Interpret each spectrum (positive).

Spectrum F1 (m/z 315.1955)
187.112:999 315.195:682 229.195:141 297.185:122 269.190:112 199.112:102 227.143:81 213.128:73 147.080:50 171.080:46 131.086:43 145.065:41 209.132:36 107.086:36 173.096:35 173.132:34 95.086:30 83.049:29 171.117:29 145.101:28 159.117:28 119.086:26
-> [M+H]+ of C20H26O3. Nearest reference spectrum 1,4a-dimethyl-9-oxo-7-propan-2-yl-3,4,10,10a-tetrahydro-2H-phenanthrene-1-carboxylic acid, CC(C)c1ccc2c(c1)C(=O)CC1C(C)(C(=O)O)CCCC21C; the fit is partial, so an isomer is as likely. Compound class: Prenol lipids. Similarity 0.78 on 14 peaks. RT = 609 s.
Peak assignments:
- 131.086 = C10H11+
- 145.065 = C10H9O+
- 147.080 = C10H11O+
- 171.080 = C12H11O+
- 173.096 = C12H13O+
- 173.132 = C13H17+
- 187.112 = C13H15O+
- 199.112 = C14H15O+
- 209.132 = C16H17+
- 213.128 = C15H17O+
- 227.143 = C16H19O+ loss of C4H8O2
- 269.190 = C19H25O+ loss of CH2O2
- 315.195 = C20H27O3+ (precursor)

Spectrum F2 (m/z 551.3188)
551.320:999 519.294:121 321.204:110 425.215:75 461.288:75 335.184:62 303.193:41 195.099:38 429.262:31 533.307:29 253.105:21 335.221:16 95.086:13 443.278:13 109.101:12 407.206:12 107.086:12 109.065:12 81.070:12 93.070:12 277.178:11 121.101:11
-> Ion C28H48NaO9+, likely [M+Na]+ of C28H48O9; structure open. (p = 0.98). RT = 612 s.
Peak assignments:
- 81.070 = C6H9+
- 93.070 = C7H9+
- 95.086 = C7H11+
- 107.086 = C8H11+
- 109.065 = C7H9O+
- 109.101 = C8H13+
- 121.101 = C9H13+
- 195.099 = C9H16NaO3+
- 253.105 = C11H18NaO5+
- 277.178 = C15H26NaO3+
- 303.193 = C17H28NaO3+
- 321.204 = C17H30NaO4+
- 335.184 = C17H28NaO5+
- 335.221 = C20H31O4+
- 425.215 = C20H34NaO8+
- 429.262 = C24H38NaO5+
- 461.288 = C25H42NaO6+ loss of C3H6O3
- 519.294 = C27H44NaO8+ loss of CH4O
- 533.307 = C28H46NaO8+ loss of H2O
- 551.320 = C28H48NaO9+ (precursor)

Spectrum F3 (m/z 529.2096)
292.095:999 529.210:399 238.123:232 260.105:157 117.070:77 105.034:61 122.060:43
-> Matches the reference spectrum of Asperphenamate. Formula C32H30N2O4, ion [M+Na]+, structure O=C(NC(COC(=O)C(Cc1ccccc1)NC(=O)c1ccccc1)Cc1ccccc1)c1ccccc1. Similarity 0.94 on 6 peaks. RT = 610 s.
Peak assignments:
- 105.034 = C7H5O+ benzoyl
- 117.070 = C9H9+
- 122.060 = C7H8NO+ (piece *NC(=O)c1ccccc1)
- 238.123 = C16H16NO+ (piece *CC(Cc1ccccc1)NC(=O)c1ccccc1)
- 260.105 = C16H15NNaO+
- 292.095 = C16H15NNaO3+
- 529.210 = C32H30N2NaO4+ (precursor)

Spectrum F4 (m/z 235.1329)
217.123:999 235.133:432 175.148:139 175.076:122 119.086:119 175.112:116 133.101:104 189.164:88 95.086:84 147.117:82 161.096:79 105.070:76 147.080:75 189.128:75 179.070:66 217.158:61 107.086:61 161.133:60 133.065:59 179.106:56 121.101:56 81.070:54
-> Ion C14H19O3+, likely [M+H]+ of C14H18O3; structure open. (p = 0.87). RT = 611 s.
Peak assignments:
- 81.070 = C6H9+
- 95.086 = C7H11+
- 105.070 = C8H9+
- 107.086 = C8H11+
- 119.086 = C9H11+
- 121.101 = C9H13+
- 133.065 = C9H9O+
- 133.101 = C10H13+
- 147.080 = C10H11O+ loss of C4H8O2
- 147.117 = C11H15+ loss of C3H4O3
- 161.096 = C11H13O+ loss of C3H6O2
- 161.133 = C12H17+ loss of C2H2O3
- 175.076 = C11H11O2+ loss of C3H8O
- 175.112 = C12H15O+ loss of C2H4O2
- 179.070 = C10H11O3+ loss of C4H8
- 179.106 = C11H15O2+ loss of C3H4O
- 189.128 = C13H17O+ loss of CH2O2
- 217.123 = C14H17O2+ loss of H2O
- 235.133 = C14H19O3+ (precursor)

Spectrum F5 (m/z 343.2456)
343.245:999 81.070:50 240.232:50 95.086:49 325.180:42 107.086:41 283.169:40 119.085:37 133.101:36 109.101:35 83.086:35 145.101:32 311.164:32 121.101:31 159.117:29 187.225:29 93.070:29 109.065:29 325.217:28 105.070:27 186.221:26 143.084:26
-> Ion C17H36NaO5+, likely [M+Na]+ of C17H36O5; structure open. Likely class: Organooxygen compounds. This ion alone may not settle the call. (p = 0.93). RT = 602 s.
Peak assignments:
- 81.070 = C6H9+
- 83.086 = C6H11+
- 93.070 = C7H9+
- 95.086 = C7H11+
- 105.070 = C8H9+
- 107.086 = C8H11+
- 109.065 = C7H9O+
- 109.101 = C8H13+
- 119.085 = C9H11+
- 121.101 = C9H13+
- 133.101 = C10H13+
- 145.101 = C11H13+
- 159.117 = C12H15+
- 343.245 = C17H36NaO5+ (precursor)

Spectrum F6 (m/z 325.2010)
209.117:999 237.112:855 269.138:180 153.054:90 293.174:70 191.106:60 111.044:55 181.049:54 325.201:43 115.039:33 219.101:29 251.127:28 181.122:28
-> Ion C18H29O5+, likely [M+H]+ of C18H28O5; structure open. (p = 0.84). RT = 605 s.
Peak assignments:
- 111.044 = C6H7O2+
- 153.054 = C8H9O3+
- 181.049 = C9H9O4+
- 191.106 = C12H15O2+
- 209.117 = C12H17O3+
- 237.112 = C13H17O4+ loss of C5H12O
- 269.138 = C14H21O5+ loss of C4H8
- 293.174 = C17H25O4+ loss of CH4O
- 325.201 = C18H29O5+ (precursor)

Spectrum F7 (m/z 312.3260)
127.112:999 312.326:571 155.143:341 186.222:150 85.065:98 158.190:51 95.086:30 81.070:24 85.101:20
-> The ion is C20H42NO+. Possibly formed in the source. (p = 0.99). RT = 605 s.
Peak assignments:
- 85.065 = C5H9O+
- 127.112 = C8H15O+
- 155.143 = C10H19O+
- 158.190 = C10H24N+
- 186.222 = C12H28N+
- 312.326 = C20H42NO+ (precursor)

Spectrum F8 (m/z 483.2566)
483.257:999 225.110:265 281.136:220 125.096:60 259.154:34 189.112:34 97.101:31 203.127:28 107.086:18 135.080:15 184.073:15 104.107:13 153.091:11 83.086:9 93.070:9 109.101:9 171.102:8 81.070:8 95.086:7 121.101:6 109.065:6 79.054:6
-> Ion C23H40NaO9+, likely [M+Na]+ of C23H40O9; structure open. Likely class: Glycerolipids. (p = 0.99). RT = 601 s.
Peak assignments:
- 97.101 = C7H13+
- 107.086 = C8H11+
- 125.096 = C8H13O+
- 135.080 = C9H11O+
- 153.091 = C9H13O2+
- 189.112 = C9H17O4+
- 203.127 = C10H19O4+
- 225.110 = C10H18NaO4+
- 259.154 = C13H23O5+
- 281.136 = C13H22NaO5+
- 483.257 = C23H40NaO9+ (precursor)

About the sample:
Source given for the study: environmental samples
Mass spectrometer: Q Exactive
Material: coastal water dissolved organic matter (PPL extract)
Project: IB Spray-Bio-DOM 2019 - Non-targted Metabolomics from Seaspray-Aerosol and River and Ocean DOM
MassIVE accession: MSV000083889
